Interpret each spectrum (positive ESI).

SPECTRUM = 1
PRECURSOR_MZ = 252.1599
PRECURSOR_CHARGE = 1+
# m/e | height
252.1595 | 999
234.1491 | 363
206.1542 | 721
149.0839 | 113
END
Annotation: C14H22NO3+; most likely C14H21NO3 as [M+H]+. No structure assigned. Estimated probability 0.93. Observed at 309 s.
Chance of each structure for C14H21NO3 [M+H]+: CC(C)CC(NCCc1ccc(O)cc1)C(=O)O: 10%; 8-(5-hydroxy-6-methyl-2-pyridinyl)octanoic acid, Cc1nc(CCCCCCCC(=O)O)ccc1O: 6%; 2-[(2-hydroxy-2-phenylethyl)amino]-4-methylpentanoic acid, CC(C)CC(NCC(O)c1ccccc1)C(=O)O: 5%; something else: 79%
Peak assignments: 149.0839 C9H11NO+•; 206.1542 C13H20NO+; 234.1491 C14H20NO2+; 252.1595 precursor

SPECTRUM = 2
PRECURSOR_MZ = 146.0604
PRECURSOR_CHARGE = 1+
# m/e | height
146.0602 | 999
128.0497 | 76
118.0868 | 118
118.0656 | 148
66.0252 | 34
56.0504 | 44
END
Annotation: Composition C9H8NO+; not identified further. Estimated probability 1.00. Observed at 309 s.
Peak assignments: 118.0656 C8H8N+; 128.0497 C9H6N+; 146.0602 precursor

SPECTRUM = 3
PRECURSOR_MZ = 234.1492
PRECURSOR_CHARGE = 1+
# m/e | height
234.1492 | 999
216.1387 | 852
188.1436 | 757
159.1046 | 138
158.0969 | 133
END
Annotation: Composition C14H20NO2+; not identified further. Estimated probability 1.00. Observed at 313 s.
Peak assignments: 158.0969 C11H12N+; 159.1046 C11H13N+•; 188.1436 C13H18N+; 216.1387 C14H18NO+; 234.1492 precursor

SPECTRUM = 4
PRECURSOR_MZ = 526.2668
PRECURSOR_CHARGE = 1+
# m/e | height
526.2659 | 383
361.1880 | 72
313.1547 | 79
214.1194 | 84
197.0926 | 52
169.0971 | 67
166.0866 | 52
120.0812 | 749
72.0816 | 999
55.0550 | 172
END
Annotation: C27H36N5O6+; most likely C27H35N5O6 as [M+H]+. No structure assigned. Likely class: Polypeptides. Estimated probability 0.98. Observed at 314 s.
Chance of each structure for C27H35N5O6 [M+H]+: CC(C)C(N)C(=O)NC(CC(N)=O)C(=O)NC(Cc1ccccc1)C(=O)NC(Cc1ccccc1)C(=O)O (in silico): 22%; something else: 78%
Peak assignments: 55.0550 C4H7+; 72.0816 C4H10N+; 120.0812 C8H10N+; 166.0866 C9H12NO2+; 197.0926 C9H13N2O3+; 214.1194 C9H16N3O3+; 361.1880 C18H25N4O4+; 526.2659 precursor

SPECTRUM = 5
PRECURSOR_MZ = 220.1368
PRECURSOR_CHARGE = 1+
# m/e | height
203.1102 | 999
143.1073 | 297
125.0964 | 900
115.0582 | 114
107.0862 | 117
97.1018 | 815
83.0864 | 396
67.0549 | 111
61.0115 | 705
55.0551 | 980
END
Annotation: Composition C10H22NO2S+; not identified further. Estimated probability 0.96. Observed at 317 s.
Peak assignments: 55.0551 C4H7+; 61.0115 C2H5S+; 67.0549 C5H7+; 83.0864 C6H11+; 97.1018 C7H13+; 107.0862 C8H11+; 115.0582 C6H11S+; 125.0964 C8H13O+; 143.1073 C8H15O2+; 203.1102 C10H19O2S+

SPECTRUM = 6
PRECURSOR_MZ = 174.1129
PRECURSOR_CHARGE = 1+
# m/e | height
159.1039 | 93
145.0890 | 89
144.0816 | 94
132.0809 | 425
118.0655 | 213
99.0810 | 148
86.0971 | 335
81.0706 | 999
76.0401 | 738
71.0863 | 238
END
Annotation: C8H16NO3+; most likely C8H15NO3 as [M+H]+. No structure assigned. Likely class: Carboxylic acids and derivatives. Estimated probability 0.96. Observed at 319 s.
Peak assignments: 71.0863 C5H11+; 76.0401 C2H6NO2+; 81.0706 C6H9+; 86.0971 C5H12N+; 99.0810 C6H11O+

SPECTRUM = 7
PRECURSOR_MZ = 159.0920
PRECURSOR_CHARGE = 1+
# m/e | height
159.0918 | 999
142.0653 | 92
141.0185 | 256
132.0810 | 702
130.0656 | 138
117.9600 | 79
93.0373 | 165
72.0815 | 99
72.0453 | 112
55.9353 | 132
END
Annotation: Composition C10H11N2+; not identified further. Possibly formed in the source. Estimated probability 0.97. Observed at 324 s.
Peak assignments: 130.0656 C9H8N+; 132.0810 C9H10N+; 142.0653 C10H8N+; 159.0918 precursor

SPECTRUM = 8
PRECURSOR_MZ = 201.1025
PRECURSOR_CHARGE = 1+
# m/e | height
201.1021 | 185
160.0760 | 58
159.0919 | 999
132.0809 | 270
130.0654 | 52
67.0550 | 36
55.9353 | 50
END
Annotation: Composition C12H13N2O+; not identified further. Estimated probability 0.99. Observed at 325 s.
Peak assignments: 130.0654 C9H8N+; 132.0809 C9H10N+; 159.0919 C10H11N2+; 160.0760 C10H10NO+; 201.1021 precursor

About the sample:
Sample origin: Mus musculus
MS platform: Q Exactive
Preparation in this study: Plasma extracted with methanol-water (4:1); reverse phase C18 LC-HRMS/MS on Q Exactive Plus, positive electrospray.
Sample: health: healthy; strain: C57Bl/6j; treatment: prebiotic; method: C18 positive, Q Exactive Plus; extract: methanol-water (4:1); material: blood plasma
Project: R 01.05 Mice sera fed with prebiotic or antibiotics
